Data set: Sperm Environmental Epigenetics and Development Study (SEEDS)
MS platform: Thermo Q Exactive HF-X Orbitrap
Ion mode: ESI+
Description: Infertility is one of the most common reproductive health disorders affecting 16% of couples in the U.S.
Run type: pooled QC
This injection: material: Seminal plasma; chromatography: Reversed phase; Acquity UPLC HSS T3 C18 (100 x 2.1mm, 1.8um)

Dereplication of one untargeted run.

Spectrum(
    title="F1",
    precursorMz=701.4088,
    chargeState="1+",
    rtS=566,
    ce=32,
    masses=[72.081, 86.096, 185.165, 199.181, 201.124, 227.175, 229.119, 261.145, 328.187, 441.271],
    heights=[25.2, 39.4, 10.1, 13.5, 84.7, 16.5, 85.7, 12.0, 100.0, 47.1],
    ion=["C4H10N+", "C5H12N+", "C10H21N2O+", "C11H23N2O+", "C9H17N2O3+", "C12H23N2O2+", "C10H17N2O4+", "C11H21N2O5+", "C15H26N3O5+", ""]
)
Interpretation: C32H57N6O11+; most likely C32H56N6O11 as [M+H]+. No structure assigned. Class: Carboxylic acids and derivatives. (p = 0.99)

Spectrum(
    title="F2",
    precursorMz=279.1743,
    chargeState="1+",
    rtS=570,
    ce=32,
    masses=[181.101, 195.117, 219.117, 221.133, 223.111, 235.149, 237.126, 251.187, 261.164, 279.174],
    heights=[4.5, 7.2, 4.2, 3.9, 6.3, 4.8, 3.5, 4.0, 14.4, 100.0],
    ion=["C14H13+ loss of C6H10O", "C15H15+ loss of C5H8O", "C17H15+ loss of C3H8O", "C17H17+ loss of C3H6O", "C16H15O+ loss of C4H8", "C18H19+ loss of C2H4O", "", "", "C20H21+ loss of H2O", "C20H23O+ precursor"]
)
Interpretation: The ion is C20H23O+. (p = 0.97)

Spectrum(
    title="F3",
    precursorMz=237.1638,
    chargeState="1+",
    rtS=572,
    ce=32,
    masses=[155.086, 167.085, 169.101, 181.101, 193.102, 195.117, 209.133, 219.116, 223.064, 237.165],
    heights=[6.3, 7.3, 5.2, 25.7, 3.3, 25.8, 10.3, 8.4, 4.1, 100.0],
    ion=["C12H11+ loss of C6H10", "C13H11+ loss of C5H10", "C13H13+ loss of C5H8", "C14H13+ loss of C4H8", "C15H13+ loss of C3H8", "C15H15+ loss of C3H6", "C16H17+ loss of C2H4", "", "", "C18H21+ precursor"]
)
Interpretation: The ion is C18H21+. (p = 0.93)

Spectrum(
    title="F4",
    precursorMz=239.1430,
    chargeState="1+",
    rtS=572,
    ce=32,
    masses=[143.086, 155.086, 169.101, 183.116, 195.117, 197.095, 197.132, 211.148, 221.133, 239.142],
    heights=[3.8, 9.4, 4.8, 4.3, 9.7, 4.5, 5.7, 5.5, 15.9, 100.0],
    ion=["C11H11+ loss of C6H8O", "C12H11+ loss of C5H8O", "C13H13+ loss of C4H6O", "C14H15+ loss of C3H4O", "C15H15+ loss of C2H4O", "", "C15H17+ loss of C2H2O", "C16H19+ loss of CO", "C17H17+ loss of H2O", "C17H19O+ precursor"]
)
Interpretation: The ion is C17H19O+. (p = 0.99)

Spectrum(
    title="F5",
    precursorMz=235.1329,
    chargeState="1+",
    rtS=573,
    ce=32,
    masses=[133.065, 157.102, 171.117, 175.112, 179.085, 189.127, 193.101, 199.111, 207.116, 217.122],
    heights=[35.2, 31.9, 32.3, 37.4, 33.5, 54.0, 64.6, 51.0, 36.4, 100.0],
    ion=["C9H9O+", "C12H13+ loss of C2H6O3", "C13H15+ loss of CH2O2 + H2O", "C12H15O+ loss of C2H4O2", "", "C13H17O+ loss of CH2O2", "", "C14H15O+ loss of 2 H2O", "", "C14H17O2+ loss of H2O"]
)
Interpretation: The ion is C14H19O3+. (p = 1.00)

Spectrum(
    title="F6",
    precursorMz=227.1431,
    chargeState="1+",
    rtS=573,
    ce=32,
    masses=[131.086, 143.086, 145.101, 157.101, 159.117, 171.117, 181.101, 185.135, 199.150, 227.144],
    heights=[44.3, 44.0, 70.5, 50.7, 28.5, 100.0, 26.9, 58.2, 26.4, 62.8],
    ion=["C10H11+ loss of C6H8O", "C11H11+ loss of C5H8O", "C11H13+ loss of C5H6O", "C12H13+ loss of C4H6O", "C12H15+ loss of C4H4O", "C13H15+ loss of C3H4O", "C14H13+ loss of C2H6O", "", "", "C16H19O+ precursor"]
)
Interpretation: The ion is C16H19O+. (p = 0.96)

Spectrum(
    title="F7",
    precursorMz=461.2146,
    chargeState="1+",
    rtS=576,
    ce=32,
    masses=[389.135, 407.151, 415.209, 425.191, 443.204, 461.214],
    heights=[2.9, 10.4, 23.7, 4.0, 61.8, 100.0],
    ion=["", "", "C22H32NaO6+ loss of CH2O2", "", "C23H32NaO7+ loss of H2O", "C23H34NaO8+ precursor"]
)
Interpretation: C23H34NaO8+; most likely C23H34O8 as [M+Na]+. No structure assigned. (p = 0.94)

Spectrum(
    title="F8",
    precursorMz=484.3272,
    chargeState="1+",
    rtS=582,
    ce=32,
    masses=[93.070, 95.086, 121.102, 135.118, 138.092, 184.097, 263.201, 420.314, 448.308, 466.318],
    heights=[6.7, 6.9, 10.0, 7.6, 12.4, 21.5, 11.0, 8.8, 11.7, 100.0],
    ion=["C7H9+", "C7H11+", "C9H13+", "", "C8H12NO+", "C9H14NO3+", "C17H27O2+", "", "", "C26H44NO6+ loss of H2O"]
)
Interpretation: C26H46NO7+; most likely C26H45NO7 as [M+H]+. No structure assigned. (p = 0.95)

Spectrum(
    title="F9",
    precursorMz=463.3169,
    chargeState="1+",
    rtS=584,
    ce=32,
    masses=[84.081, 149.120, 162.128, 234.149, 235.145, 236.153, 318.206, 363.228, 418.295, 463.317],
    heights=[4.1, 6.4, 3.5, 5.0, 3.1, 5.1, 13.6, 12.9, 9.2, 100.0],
    ion=["C5H10N+", "C10H15N+•", "C11H16N+", "C14H20NO2+", "C13H19N2O2+", "C13H20N2O2+•", "C19H28NO3+", "C20H31N2O4+", "C25H40NO4+ loss of CH3NO", "C26H43N2O5+ precursor"]
)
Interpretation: Best ion formula, uncertain: C26H43N2O5+. (p = 0.63)

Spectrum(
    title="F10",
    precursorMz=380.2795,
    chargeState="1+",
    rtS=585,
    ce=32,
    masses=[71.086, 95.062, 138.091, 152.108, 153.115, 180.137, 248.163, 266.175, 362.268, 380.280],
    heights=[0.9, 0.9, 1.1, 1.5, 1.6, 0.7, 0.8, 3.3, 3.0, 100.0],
    ion=["C5H11+", "", "C8H12NO+", "C9H14NO+", "", "", "", "C15H24NO3+", "C22H36NO3+ loss of H2O", "C22H38NO4+ precursor"]
)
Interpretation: The ion is C22H38NO4+. (p = 0.99)

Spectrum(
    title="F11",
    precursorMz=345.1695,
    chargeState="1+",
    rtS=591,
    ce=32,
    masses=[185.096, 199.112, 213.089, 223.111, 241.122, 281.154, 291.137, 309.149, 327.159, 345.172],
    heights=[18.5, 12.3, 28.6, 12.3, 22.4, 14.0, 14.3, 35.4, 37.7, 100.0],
    ion=["C13H13O+", "C14H15O+", "", "", "C16H17O2+", "C19H21O2+ loss of CH2O2 + H2O", "", "C20H21O3+ loss of 2 H2O", "C20H23O4+ loss of H2O", "C20H25O5+ precursor"]
)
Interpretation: The ion is C20H25O5+. (p = 1.00)

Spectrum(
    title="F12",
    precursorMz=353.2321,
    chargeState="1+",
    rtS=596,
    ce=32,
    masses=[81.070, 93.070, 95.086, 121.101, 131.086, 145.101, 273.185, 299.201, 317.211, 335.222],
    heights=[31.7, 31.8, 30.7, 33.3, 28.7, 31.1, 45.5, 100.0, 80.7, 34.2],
    ion=["C6H9+", "C7H9+", "C7H11+", "C9H13+", "C10H11+", "C11H13+", "C18H25O2+ loss of C2H8O3", "C20H27O2+ loss of 3 H2O", "C20H29O3+ loss of 2 H2O", "C20H31O4+ loss of H2O"]
)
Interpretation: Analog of 16,16-dimethyl Prostaglandin E1 (CCCCC(C)(C)C(O)C=CC1C(O)CC(=O)C1CCCCCCC(=O)O); mass difference -30.0470, -C2H6. Formula C20H32O5, [M+H]+. The link is tentative.

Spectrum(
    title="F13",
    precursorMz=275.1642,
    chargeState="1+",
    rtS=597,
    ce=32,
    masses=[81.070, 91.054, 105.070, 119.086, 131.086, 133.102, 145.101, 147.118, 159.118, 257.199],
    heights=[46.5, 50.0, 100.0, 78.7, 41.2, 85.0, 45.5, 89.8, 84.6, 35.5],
    ion=["C6H9+", "C7H7+", "C8H9+", "C9H11+", "C10H11+", "C10H13+", "C11H13+", "C11H15+", "C12H15+", ""]
)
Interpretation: The ion is C17H23O3+. (p = 0.99)

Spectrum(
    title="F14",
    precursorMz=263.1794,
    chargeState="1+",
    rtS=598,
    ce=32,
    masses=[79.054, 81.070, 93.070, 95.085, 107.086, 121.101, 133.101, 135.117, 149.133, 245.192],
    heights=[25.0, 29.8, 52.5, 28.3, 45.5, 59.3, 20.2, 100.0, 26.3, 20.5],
    ion=["C6H7+", "C6H9+", "C7H9+", "C7H11+", "C8H11+", "C9H13+", "C10H13+", "C10H15+", "C11H17+", ""]
)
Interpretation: The ion is C20H23+. Another ion of the same compound would help confirm this. (p = 0.97)

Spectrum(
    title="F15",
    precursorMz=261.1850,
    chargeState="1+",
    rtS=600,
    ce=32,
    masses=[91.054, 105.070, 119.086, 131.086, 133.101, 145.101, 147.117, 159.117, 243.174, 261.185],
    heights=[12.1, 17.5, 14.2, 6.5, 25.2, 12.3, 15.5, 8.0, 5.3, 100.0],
    ion=["C7H7+", "C8H9+", "C9H11+", "C10H11+", "C10H13+", "C11H13+", "C11H15+", "C12H15+", "", "C17H25O2+ precursor"]
)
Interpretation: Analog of Androsterone (CC12CCC3C(CCC4CC(O)CCC43C)C1CCC2=O); mass difference -30.0470, -C2H6. Formula C17H24O2, [M+H]+. The formula is firmer than the structure.

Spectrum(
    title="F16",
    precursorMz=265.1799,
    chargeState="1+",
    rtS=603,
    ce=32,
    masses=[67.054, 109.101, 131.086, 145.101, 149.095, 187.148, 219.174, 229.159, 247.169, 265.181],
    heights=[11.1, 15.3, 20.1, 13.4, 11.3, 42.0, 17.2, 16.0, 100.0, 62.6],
    ion=["C5H7+", "C8H13+", "C10H11+", "C11H13+", "", "C14H19+ loss of C2H6O3", "C15H23O+ loss of CH2O2", "C16H21O+ loss of 2 H2O", "C16H23O2+ loss of H2O", "C16H25O3+ precursor"]
)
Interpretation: The ion is C16H25O3+. (p = 1.00)

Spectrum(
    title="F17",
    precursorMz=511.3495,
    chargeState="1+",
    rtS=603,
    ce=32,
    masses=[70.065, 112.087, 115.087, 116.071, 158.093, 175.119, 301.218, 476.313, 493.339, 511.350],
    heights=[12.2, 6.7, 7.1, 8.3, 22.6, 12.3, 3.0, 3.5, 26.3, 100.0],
    ion=["C4H8N+", "C5H10N3+", "C5H11N2O+", "C5H10NO2+", "C6H12N3O2+", "C6H15N4O2+", "C20H29O2+", "C26H42N3O5+ loss of H2O + NH3", "C26H45N4O5+ loss of H2O", "C26H47N4O6+ precursor"]
)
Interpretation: C26H47N4O6+; most likely C26H46N4O6 as [M+H]+. No structure assigned. (p = 0.95).
Possible structures for C26H46N4O6 [M+H]+ (probability): CCCCCC(O)C=CC1C(O)CC(=O)C1CCCCCCC(=O)NC(CCCNC(=N)N)C(=O)O (in silico) 9% | CCCCCC(O)C=CC1C2CC(OO2)C1CCCCCCC(=O)NC(CCCNC(=N)N)C(=O)O (in silico) 3% | not listed 88%

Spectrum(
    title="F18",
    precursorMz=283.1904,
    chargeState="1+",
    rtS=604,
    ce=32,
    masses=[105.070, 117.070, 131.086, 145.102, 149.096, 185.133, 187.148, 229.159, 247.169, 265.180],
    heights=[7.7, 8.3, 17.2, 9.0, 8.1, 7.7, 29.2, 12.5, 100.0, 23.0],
    ion=["C8H9+", "", "C10H11+", "C11H13+", "", "C14H17+ loss of C2H10O4", "C14H19+ loss of C2H8O4", "C16H21O+ loss of 3 H2O", "C16H23O2+ loss of 2 H2O", "C16H25O3+ loss of H2O"]
)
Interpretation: Level 3: related to the [M+H]+ ion of 5,8-Dihydroxy-3,5,8-trimethyl-4a,5,6,7,7a,8,9,9a-octahydroazuleno[6,5-b]furan-2(4H)-one, CC1=C2CC3C(CCC3(C)O)C(C)(O)CC2OC1=O, with +CH4 (+16.0313 Da). Ion C16H27O4+, neutral C16H26O4. The formula is firmer than the structure.

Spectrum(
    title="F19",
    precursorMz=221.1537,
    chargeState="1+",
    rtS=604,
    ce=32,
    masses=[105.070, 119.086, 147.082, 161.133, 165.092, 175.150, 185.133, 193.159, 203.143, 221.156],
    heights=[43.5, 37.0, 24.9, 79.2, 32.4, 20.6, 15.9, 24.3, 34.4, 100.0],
    ion=["C8H9+", "C9H11+", "", "C12H17+ loss of C2H4O2", "C10H13O2+ loss of C4H8", "", "C14H17+ loss of 2 H2O", "C13H21O+ loss of CO", "C14H19O+ loss of H2O", "C14H21O2+ precursor"]
)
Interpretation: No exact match. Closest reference: Dihydrojasmonic Acid, CCCCCC1C(=O)CCC1CC(=O)O ([M+H-H2O]+ 195.1380), shifted by +26.0157 (+C2H2). That gives C14H21O2+. Likely change: C2H2 more (two carbons and a double bond). The formula is firmer than the structure.

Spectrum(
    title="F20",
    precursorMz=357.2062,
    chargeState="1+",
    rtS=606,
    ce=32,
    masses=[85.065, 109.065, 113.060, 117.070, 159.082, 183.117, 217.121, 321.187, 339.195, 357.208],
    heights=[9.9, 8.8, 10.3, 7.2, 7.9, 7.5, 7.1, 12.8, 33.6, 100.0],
    ion=["C5H9O+", "C7H9O+", "C6H9O2+", "C9H9+", "C11H11O+", "C14H15+", "", "", "C22H27O3+ loss of H2O", "C22H29O4+ precursor"]
)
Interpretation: The ion is C22H29O4+. (p = 0.91)

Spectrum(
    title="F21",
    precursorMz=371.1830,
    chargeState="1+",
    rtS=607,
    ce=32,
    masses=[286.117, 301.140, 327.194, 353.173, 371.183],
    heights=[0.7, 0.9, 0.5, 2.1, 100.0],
    ion=["", "", "C19H28NaO3+ loss of CO2", "C20H26NaO4+ loss of H2O", "C20H28NaO5+ precursor"]
)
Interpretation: C20H28NaO5+; most likely C20H28O5 as [M+Na]+. No structure assigned. (p = 0.97).
Possible structures for C20H28O5 [M+Na]+ (probability): Isocohumulone, CC(C)=CCC(=O)C1(O)C(O)=C(C(=O)C(C)C)C(=O)C1CC=C(C)C 13% | not listed 87%

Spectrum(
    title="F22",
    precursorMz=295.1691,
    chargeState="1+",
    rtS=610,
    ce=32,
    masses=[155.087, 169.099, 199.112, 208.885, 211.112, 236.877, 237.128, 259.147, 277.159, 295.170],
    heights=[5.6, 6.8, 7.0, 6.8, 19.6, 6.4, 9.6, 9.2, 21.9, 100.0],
    ion=["C12H11+", "", "C14H15O+ loss of C6H8O", "", "C15H15O+ loss of C5H8O", "", "C17H17O+ loss of C3H6O", "", "C20H21O+ loss of H2O", "C20H23O2+ precursor"]
)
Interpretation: The ion is C20H23O2+. (p = 0.99)

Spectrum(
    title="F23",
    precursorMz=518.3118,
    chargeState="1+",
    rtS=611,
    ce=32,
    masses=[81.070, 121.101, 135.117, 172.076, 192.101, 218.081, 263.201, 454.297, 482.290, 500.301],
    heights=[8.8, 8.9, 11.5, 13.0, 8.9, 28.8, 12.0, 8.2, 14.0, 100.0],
    ion=["C6H9+", "C9H13+", "C10H15+", "C11H10NO+", "C11H14NO2+", "C12H12NO3+", "C17H27O2+", "C28H40NO4+ loss of CH2O2 + H2O", "C29H40NO5+ loss of 2 H2O", "C29H42NO6+ loss of H2O"]
)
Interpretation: C29H44NO7+; most likely C29H43NO7 as [M+H]+. No structure assigned. (p = 0.85)

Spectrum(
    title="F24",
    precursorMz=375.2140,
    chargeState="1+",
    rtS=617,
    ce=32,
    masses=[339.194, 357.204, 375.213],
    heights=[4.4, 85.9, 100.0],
    ion=["", "C20H30NaO4+ loss of H2O", "C20H32NaO5+ precursor"]
)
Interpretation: The ion is C20H32NaO5+. (p = 0.99).
Possible structures for C20H32O5 [M+Na]+ (probability): PGI2, CCCCCC(O)C=CC1C(O)CC2OC(=CCCCC(=O)O)CC21 9% | Prostaglandin E2, CCCCCC(O)C=CC1C(O)CC(=O)C1CC=CCCCC(=O)O 8% | not listed 83%

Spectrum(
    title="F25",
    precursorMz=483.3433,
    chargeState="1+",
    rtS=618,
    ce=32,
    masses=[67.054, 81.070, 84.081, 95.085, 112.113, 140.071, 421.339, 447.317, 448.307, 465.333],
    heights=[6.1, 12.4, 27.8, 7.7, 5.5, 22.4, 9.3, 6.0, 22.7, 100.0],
    ion=["C5H7+", "C6H9+", "C5H10N+", "C7H11+", "C7H14N+", "C7H10NO2+", "", "", "C26H42NO5+ loss of H2O + NH3", "C26H45N2O5+ loss of H2O"]
)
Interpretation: The ion is C26H47N2O6+. (p = 0.98)

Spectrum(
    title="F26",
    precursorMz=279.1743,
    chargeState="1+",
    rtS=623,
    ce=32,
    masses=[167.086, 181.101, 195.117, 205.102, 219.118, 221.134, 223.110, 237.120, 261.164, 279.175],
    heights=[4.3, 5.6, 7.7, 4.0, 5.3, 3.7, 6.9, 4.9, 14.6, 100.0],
    ion=["C13H11+", "C14H13+ loss of C6H10O", "C15H15+ loss of C5H8O", "C16H13+ loss of C4H10O", "C17H15+ loss of C3H8O", "", "", "", "C20H21+ loss of H2O", "C20H23O+ precursor"]
)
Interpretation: The ion is C20H23O+. (p = 0.97)

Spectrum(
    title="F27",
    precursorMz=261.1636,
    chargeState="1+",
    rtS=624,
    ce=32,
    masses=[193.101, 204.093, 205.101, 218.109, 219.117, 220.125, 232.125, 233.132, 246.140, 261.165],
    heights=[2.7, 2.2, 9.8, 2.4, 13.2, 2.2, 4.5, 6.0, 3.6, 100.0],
    ion=["C15H13+ loss of C5H8", "C16H12+•", "C16H13+ loss of C4H8", "C17H14+•", "C17H15+ loss of C3H6", "C17H16+•", "C18H16+•", "C18H17+ loss of C2H4", "C19H18+•", "C20H21+ precursor"]
)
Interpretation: The ion is C20H21+. (p = 0.98)

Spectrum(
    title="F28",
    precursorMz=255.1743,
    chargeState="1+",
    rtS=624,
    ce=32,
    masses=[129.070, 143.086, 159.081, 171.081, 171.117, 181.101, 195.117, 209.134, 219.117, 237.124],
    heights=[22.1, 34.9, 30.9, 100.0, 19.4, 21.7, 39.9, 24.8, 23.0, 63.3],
    ion=["C10H9+", "C11H11+", "C11H11O+ loss of C7H12", "C12H11O+ loss of C6H12", "C13H15+ loss of C5H8O", "C14H13+ loss of C4H10O", "C15H15+ loss of C3H8O", "", "", ""]
)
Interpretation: The ion is C18H23O+. Another ion of the same compound would help confirm this. (p = 0.92)

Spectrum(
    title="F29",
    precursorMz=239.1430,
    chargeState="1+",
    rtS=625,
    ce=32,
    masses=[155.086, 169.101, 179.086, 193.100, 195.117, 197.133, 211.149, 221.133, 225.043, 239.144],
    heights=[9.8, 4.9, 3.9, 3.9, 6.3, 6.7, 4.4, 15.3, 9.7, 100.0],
    ion=["C12H11+ loss of C5H8O", "C13H13+ loss of C4H6O", "C14H11+ loss of C3H8O", "", "C15H15+ loss of C2H4O", "C15H17+ loss of C2H2O", "", "C17H17+ loss of H2O", "", "C17H19O+ precursor"]
)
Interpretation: The ion is C17H19O+. (p = 0.99)

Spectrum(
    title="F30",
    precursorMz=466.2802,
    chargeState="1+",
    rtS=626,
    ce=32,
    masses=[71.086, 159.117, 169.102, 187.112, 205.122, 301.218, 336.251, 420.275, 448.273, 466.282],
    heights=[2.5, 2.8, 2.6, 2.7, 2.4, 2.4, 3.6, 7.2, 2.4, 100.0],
    ion=["C5H11+", "C12H15+", "C13H13+", "C13H15O+", "C13H17O2+", "", "", "C24H38NO5+ loss of CH2O2", "", "C25H40NO7+ precursor"]
)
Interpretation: The ion is C25H40NO7+. (p = 0.98)

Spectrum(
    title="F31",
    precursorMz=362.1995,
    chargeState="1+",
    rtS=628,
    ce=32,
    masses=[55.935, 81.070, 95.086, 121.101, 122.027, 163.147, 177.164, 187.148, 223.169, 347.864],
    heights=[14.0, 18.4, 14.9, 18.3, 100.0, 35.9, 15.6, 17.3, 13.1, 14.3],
    ion=["", "C6H9+", "C7H11+", "C9H13+", "C3H8NO2S+", "C12H19+", "C13H21+", "C14H19+", "C14H23O2+", ""]
)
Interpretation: C17H32NO5S+; most likely C17H31NO5S as [M+H]+. No structure assigned. Class: Carboxylic acids and derivatives. (p = 0.95)

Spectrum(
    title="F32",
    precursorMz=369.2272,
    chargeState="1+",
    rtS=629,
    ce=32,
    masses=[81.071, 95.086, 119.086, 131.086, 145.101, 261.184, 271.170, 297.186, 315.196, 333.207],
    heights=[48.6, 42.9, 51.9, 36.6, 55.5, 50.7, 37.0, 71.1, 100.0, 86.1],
    ion=["C6H9+", "C7H11+", "C9H11+", "C10H11+", "C11H13+", "C17H25O2+", "C18H23O2+ loss of C2H10O4", "C20H25O2+ loss of H8O4", "C20H27O3+ loss of 3 H2O", "C20H29O4+ loss of 2 H2O"]
)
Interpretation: The ion is C20H33O6+. (p = 1.00)

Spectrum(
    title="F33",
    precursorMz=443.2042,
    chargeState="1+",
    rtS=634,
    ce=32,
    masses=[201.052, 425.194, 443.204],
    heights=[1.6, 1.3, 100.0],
    ion=["C10H10NaO3+", "C23H30NaO6+ loss of H2O", "C23H32NaO7+ precursor"]
)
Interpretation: The ion is C23H32NaO7+. (p = 0.98)

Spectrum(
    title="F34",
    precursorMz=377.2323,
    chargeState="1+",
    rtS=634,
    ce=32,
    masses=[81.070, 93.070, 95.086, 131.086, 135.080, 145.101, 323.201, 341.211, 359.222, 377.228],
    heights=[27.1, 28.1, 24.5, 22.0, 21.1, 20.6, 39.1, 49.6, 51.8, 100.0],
    ion=["C6H9+", "C7H9+", "C7H11+", "C10H11+", "C9H11O+", "C11H13+", "C22H27O2+ loss of 3 H2O", "C22H29O3+ loss of 2 H2O", "C22H31O4+ loss of H2O", ""]
)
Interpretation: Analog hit: Prostaglandin E2 | CCCCCC(O)C=CC1C(O)CC(=O)C1CC=CCCCC(=O)O | [M+H-H2O]+ | delta +42.0106 | +C2H2O. Ion formula C22H33O5+. Treat the relationship as a lead only.

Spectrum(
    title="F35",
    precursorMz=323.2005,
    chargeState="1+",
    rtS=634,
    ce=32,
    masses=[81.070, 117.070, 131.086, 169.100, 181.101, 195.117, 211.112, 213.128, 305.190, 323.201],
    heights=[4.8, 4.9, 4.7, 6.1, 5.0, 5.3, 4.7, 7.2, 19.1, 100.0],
    ion=["C6H9+", "C9H9+", "C10H11+", "C13H13+", "C14H13+", "C15H15+", "C15H15O+", "C15H17O+", "C22H25O+ loss of H2O", "C22H27O2+ precursor"]
)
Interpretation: The ion is C22H27O2+. May be an in-source fragment. (p = 0.97) Co-elutes with F34, which gives this ion as a fragment: possibly formed in the source.

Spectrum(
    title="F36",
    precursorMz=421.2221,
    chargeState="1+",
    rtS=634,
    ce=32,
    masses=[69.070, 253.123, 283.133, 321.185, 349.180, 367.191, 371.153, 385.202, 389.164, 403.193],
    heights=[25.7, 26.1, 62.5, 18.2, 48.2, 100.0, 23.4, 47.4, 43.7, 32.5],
    ion=["C5H9+", "", "", "C22H25O2+", "C23H25O3+ loss of H8O4", "C23H27O4+ loss of 3 H2O", "", "C23H29O5+ loss of 2 H2O", "", ""]
)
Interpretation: The ion is C23H33O7+. (p = 0.93)

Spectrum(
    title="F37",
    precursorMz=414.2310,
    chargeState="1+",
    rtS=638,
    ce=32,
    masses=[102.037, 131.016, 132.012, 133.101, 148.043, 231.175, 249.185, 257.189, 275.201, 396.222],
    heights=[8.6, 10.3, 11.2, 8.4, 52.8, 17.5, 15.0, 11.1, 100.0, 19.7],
    ion=["C4H8NS+", "C5H7O2S+", "C4H6NO2S+", "C10H13+", "C5H10NO2S+", "C16H23O+", "C16H25O2+", "", "C18H27O2+", "C21H34NO4S+ loss of H2O"]
)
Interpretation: C21H36NO5S+; most likely C21H35NO5S as [M+H]+. No structure assigned. (p = 0.93)

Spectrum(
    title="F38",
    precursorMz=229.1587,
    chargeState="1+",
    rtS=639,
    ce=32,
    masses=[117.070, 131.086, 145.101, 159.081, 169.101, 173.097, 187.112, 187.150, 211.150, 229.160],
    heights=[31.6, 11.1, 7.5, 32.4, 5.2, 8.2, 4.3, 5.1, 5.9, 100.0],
    ion=["C9H9+", "C10H11+ loss of C6H10O", "C11H13+ loss of C5H8O", "C11H11O+ loss of C5H10", "C13H13+ loss of C3H8O", "C12H13O+ loss of C4H8", "C13H15O+ loss of C3H6", "", "", "C16H21O+ precursor"]
)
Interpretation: The ion is C16H21O+. (p = 0.99)
